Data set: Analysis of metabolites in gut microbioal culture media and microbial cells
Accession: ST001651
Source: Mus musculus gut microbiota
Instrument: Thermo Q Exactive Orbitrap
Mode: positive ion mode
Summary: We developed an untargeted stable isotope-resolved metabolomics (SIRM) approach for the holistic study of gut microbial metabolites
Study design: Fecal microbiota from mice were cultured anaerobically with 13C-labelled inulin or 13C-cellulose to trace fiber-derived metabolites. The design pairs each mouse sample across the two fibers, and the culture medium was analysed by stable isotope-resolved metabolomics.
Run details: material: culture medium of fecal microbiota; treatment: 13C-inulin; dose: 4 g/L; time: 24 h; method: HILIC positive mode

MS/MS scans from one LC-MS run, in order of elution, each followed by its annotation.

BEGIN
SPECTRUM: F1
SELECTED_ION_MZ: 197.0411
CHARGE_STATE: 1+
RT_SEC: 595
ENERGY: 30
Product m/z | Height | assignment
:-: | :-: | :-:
74.0243 | 16 | C2H4NO2+
120.0115 | 7 | C3H6NO2S+ (C2H7NS lost)
148.0336 | 6 | 
151.9833 | 100 | C3H6NO2S2+ (C2H7N lost)
197.0411 | 7 | C5H13N2O2S2+ precursor
END
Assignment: C5H13N2O2S2+; most likely C5H12N2O2S2 as [M+H]+. No structure assigned.
Possible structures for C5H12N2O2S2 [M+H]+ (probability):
- 2-amino-3-(2-aminoethyldisulfanyl)propanoic acid, NCCSSCC(N)C(=O)O (0.49)
- other (0.51)

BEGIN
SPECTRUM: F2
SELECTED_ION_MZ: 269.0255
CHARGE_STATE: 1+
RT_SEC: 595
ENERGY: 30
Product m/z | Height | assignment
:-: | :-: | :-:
72.0815 | 4 | C4H10N+
74.0066 | 13 | C2H4NS+
74.0792 | 6 | 
84.0813 | 6 | C5H10N+
98.0241 | 5 | C4H4NO2+
105.0009 | 5 | C3H5O2S+
106.0501 | 4 | C3H8NO3+
110.0715 | 9 | 
116.0344 | 19 | C4H6NO3+
119.0720 | 9 | 
120.0115 | 29 | C3H6NO2S+
122.0271 | 48 | C3H8NO2S+
129.9959 | 5 | C4H4NO2S+
132.0113 | 11 | C4H6NO2S+
136.9725 | 14 | C3H5O2S2+
148.0061 | 66 | C4H6NO3S+
148.0425 | 4 | C5H10NO2S+
149.0095 | 5 | 
150.0219 | 31 | C4H8NO3S+
153.9991 | 42 | C3H8NO2S2+
163.0170 | 7 | C4H7N2O3S+
179.9783 | 4 | C4H6NO3S2+ (C3H7NO2 lost)
187.9833 | 29 | C6H6NO2S2+ (CH7NO3 lost)
205.9938 | 30 | C6H8NO3S2+ (CH5NO2 lost)
212.0952 | 8 | 
215.9781 | 37 | C7H6NO3S2+ (2 H2O + NH3 lost)
223.0204 | 8 | C6H11N2O3S2+ (CH2O2 lost)
233.9886 | 100 | C7H8NO4S2+ (H2O + NH3 lost)
234.9921 | 7 | 
235.9846 | 4 | 
251.9989 | 23 | C7H10NO5S2+ (NH3 lost)
252.0630 | 5 | 
269.0257 | 8 | C7H13N2O5S2+ precursor
END
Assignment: C7H13N2O5S2+; most likely C7H12N2O5S2 as [M+H]+. No structure assigned.

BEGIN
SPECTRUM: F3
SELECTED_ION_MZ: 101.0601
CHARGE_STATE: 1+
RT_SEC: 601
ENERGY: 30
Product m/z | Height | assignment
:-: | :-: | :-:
55.0551 | 100 | C4H7+ (CH2O2 lost)
56.0504 | 84 | 
57.0344 | 4 | C3H5O+ (C2H4O lost)
59.0500 | 30 | C3H7O+ (C2H2O lost)
72.0815 | 12 | 
82.0657 | 6 | 
83.0497 | 25 | C5H7O+ (H2O lost)
101.0600 | 43 | C5H9O2+ precursor
END
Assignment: C5H9O2+; most likely C5H8O2 as [M+H]+. No structure assigned.
Possible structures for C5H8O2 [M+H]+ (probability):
- 5-valerolactone, O=C1CCCCO1 (0.36)
- 4-pentenoic acid, C=CCCC(=O)O (0.05)
- Gamma-Valerolactone, CC1CCC(=O)O1 (0.05)
- Glutaraldehyde, O=CCCCC=O (0.03)
- other (0.51)

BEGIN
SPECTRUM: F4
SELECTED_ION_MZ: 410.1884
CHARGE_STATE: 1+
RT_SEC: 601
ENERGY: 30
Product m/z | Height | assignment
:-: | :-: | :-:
100.0760 | 8 | C5H10NO+
112.0758 | 3 | C6H10NO+
114.0915 | 6 | C6H12NO+
127.0866 | 36 | C6H11N2O+
159.0585 | 70 | C3H9F2N2O3+
160.0620 | 4 | 
188.1755 | 7 | C9H22N3O+
193.0461 | 4 | 
242.1861 | 5 | C12H24N3O2+
257.1967 | 12 | 
280.0780 | 12 | C14H12F2NO3+
289.1687 | 16 | 
323.1564 | 13 | 
410.1883 | 100 | C20H26F2N3O4+ precursor
END
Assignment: Level 4: C20H25F2N3O4 | [M+H]+.

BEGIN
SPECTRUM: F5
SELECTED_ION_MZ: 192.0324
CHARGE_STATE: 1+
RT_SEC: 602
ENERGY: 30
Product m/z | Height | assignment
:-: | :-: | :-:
100.0219 | 13 | C4H6NS+ (C2H4O4 lost)
146.0269 | 100 | C5H8NO2S+ (CH2O2 lost)
147.0304 | 5 | 
163.0058 | 7 | C5H7O4S+ (CH3N lost)
192.0322 | 63 | C6H10NO4S+ precursor
END
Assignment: C6H10NO4S+; most likely C6H9NO4S as [M+H]+. No structure assigned.
Possible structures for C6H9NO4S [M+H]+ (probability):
- thiomorpholine-2,5-dicarboxylic acid, O=C(O)C1CSC(C(=O)O)CN1 (0.19)
- 2-methyl-1,3-thiazolidine-2,4-dicarboxylic acid, CC1(C(=O)O)NC(C(=O)O)CS1 (0.19)
- thiomorpholine-3,5-dicarboxylic acid, O=C(O)C1CSCC(C(=O)O)N1 (0.06)
- 2-(carboxymethyl)-1,3-thiazolidine-4-carboxylic acid, O=C(O)CC1NC(C(=O)O)CS1 (0.04)
- other (0.52)

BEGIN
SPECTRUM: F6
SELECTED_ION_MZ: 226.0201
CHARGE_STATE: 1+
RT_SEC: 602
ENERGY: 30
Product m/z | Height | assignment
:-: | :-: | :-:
58.0661 | 10 | C3H8N+
70.0659 | 17 | C4H8N+
72.0815 | 10 | C4H10N+
73.0291 | 14 | C3H5O2+
74.0066 | 22 | C2H4NS+
84.0449 | 12 | C4H6NO+
84.0813 | 19 | C5H10N+
88.0398 | 17 | C3H6NO2+
90.9674 | 7 | C2H3S2+
92.0622 | 7 | 
93.0703 | 8 | 
99.0921 | 30 | 
102.9852 | 17 | C3H3O2S+
105.0702 | 78 | 
112.1123 | 22 | 
114.0552 | 7 | C5H8NO2+
116.0708 | 7 | C5H10NO2+
118.9621 | 62 | C3H3OS2+
120.0115 | 77 | C3H6NO2S+
121.0648 | 11 | 
123.0806 | 13 | 
129.1386 | 26 | 
136.9725 | 100 | C3H5O2S2+ (C3H7NO2 lost)
139.0500 | 9 | 
165.0545 | 26 | 
167.0451 | 6 | 
169.0857 | 9 | 
180.0148 | 10 | C5H10NO2S2+ (CH2O2 lost)
181.0969 | 8 | 
208.9940 | 7 | C6H9O4S2+ (NH3 lost)
209.0556 | 12 | 
209.0919 | 16 | 
209.1287 | 8 | 
224.1279 | 61 | 
224.1756 | 12 | 
226.0202 | 11 | C6H12NO4S2+ precursor
END
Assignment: C6H12NO4S2+; most likely C6H11NO4S2 as [M+H]+. No structure assigned. Likely class: Carboxylic acids and derivatives.
Possible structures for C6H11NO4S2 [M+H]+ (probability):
- 2-amino-3-(2-carboxyethyldisulfanyl)propanoic acid, NC(CSSCCC(=O)O)C(=O)O (in silico) (0.12)
- 2-amino-3-(1-carboxyethyldisulfanyl)propanoic acid, CC(SSCC(N)C(=O)O)C(=O)O (0.04)
- other (0.84)

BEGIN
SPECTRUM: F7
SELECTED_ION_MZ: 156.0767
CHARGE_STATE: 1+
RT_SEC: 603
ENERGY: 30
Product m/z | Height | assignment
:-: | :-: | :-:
95.0608 | 6 | C5H7N2+ (CH3NO2 lost)
110.0715 | 100 | C5H8N3+ (CH2O2 lost)
111.0748 | 6 | 
156.0767 | 36 | C6H10N3O2+ precursor
END
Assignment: The ion is C6H10N3O2+.

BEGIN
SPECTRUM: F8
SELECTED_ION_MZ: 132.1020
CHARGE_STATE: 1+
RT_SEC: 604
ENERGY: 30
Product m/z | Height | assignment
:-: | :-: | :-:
71.0499 | 10 | C4H7O+ (C2H7NO lost)
72.0815 | 4 | C4H10N+ (C2H4O2 lost)
84.0450 | 5 | C4H6NO+ (C2H8O lost)
86.0970 | 100 | C5H12N+ (CH2O2 lost)
87.1003 | 6 | 
88.0220 | 10 | 
116.0982 | 6 | 
END
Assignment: C6H14NO2+; most likely C6H13NO2 as [M+H]+. No structure assigned.
Possible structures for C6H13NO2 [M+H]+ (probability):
- 2-(propylamino)propanoic acid, CCCNC(C)C(=O)O (0.09)
- Leucine, CC(C)CC(N)C(=O)O (0.09)
- other (0.82)

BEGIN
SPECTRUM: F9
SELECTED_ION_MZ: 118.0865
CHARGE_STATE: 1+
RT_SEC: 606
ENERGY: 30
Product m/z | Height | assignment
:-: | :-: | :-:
55.0551 | 32 | C4H7+ (CH5NO2 lost)
56.0504 | 29 | C3H6N+ (C2H6O2 lost)
59.0500 | 8 | C3H7O+ (C2H5NO lost)
72.0815 | 8 | C4H10N+ (CH2O2 lost)
83.0497 | 20 | C5H7O+ (H2O + NH3 lost)
100.0761 | 34 | C5H10NO+ (H2O lost)
101.0600 | 100 | C5H9O2+ (NH3 lost)
102.0634 | 6 | 
118.0864 | 14 | C5H12NO2+ precursor
END
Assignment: The ion is C5H12NO2+. Likely class: Fatty Acyls.

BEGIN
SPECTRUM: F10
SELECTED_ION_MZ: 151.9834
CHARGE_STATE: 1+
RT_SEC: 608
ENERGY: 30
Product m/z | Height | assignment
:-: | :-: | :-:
74.0244 | 100 | C2H4NO2+ (CH2S2 lost)
151.9834 | 4 | C3H6NO2S2+ precursor
END
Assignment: The ion is C3H6NO2S2+. May be an in-source fragment.

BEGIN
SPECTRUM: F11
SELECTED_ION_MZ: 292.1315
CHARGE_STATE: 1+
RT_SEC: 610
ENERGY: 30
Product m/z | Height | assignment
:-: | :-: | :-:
70.0659 | 13 | C4H8N+
72.0815 | 8 | C4H10N+
74.0607 | 5 | C3H8NO+
84.0813 | 51 | C5H10N+
100.0219 | 22 | C4H6NS+
128.0706 | 17 | C6H10NO2+
129.1022 | 11 | C6H13N2O+
130.0863 | 100 | C6H12NO2+
131.0896 | 7 | 
137.0823 | 6 | 
145.0606 | 5 | C5H9N2O3+
146.0269 | 55 | C5H8NO2S+
147.1127 | 86 | C6H15N2O2+
148.1160 | 6 | 
161.0742 | 8 | C6H13N2OS+
171.1126 | 18 | C8H15N2O2+
187.1313 | 5 | 
191.0660 | 10 | 
256.1303 | 6 | C11H18N3O4+ (H4S lost)
274.1405 | 6 | 
292.1320 | 21 | C11H22N3O4S+ precursor
END
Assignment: C11H22N3O4S+; most likely C11H21N3O4S as [M+H]+. No structure assigned. Likely class: Carboxylic acids and derivatives.

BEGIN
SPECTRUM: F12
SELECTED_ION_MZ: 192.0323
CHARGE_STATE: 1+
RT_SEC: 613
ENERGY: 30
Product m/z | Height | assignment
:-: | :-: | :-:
55.0187 | 7 | C3H3O+
72.0815 | 16 | C4H10N+
73.0291 | 15 | C3H5O2+
74.0066 | 17 | C2H4NS+
74.0243 | 7 | C2H4NO2+
86.9905 | 5 | C3H3OS+
88.0398 | 24 | C3H6NO2+
100.0219 | 13 | C4H6NS+ (C2H4O4 lost)
100.0761 | 5 | C5H10NO+ (CO3S lost)
101.0601 | 4 | C5H9O2+ (CHNO2S lost)
103.9627 | 4 | 
105.0008 | 9 | C3H5O2S+ (C3H5NO2 lost)
117.9781 | 6 | 
120.0116 | 9 | C3H6NO2S+ (C3H4O2 lost)
146.0269 | 100 | C5H8NO2S+ (CH2O2 lost)
147.0044 | 74 | 
147.0304 | 6 | 
152.9911 | 11 | 
173.0920 | 7 | 
175.9834 | 17 | 
192.0323 | 24 | C6H10NO4S+ precursor
END
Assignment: C6H10NO4S+; most likely C6H9NO4S as [M+H]+. No structure assigned.
Possible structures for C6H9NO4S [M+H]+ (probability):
- thiomorpholine-3,5-dicarboxylic acid, O=C(O)C1CSCC(C(=O)O)N1 (0.13)
- 2-methyl-1,3-thiazolidine-2,4-dicarboxylic acid, CC1(C(=O)O)NC(C(=O)O)CS1 (0.09)
- 2-(carboxymethyl)-1,3-thiazolidine-4-carboxylic acid, O=C(O)CC1NC(C(=O)O)CS1 (0.05)
- other (0.73)
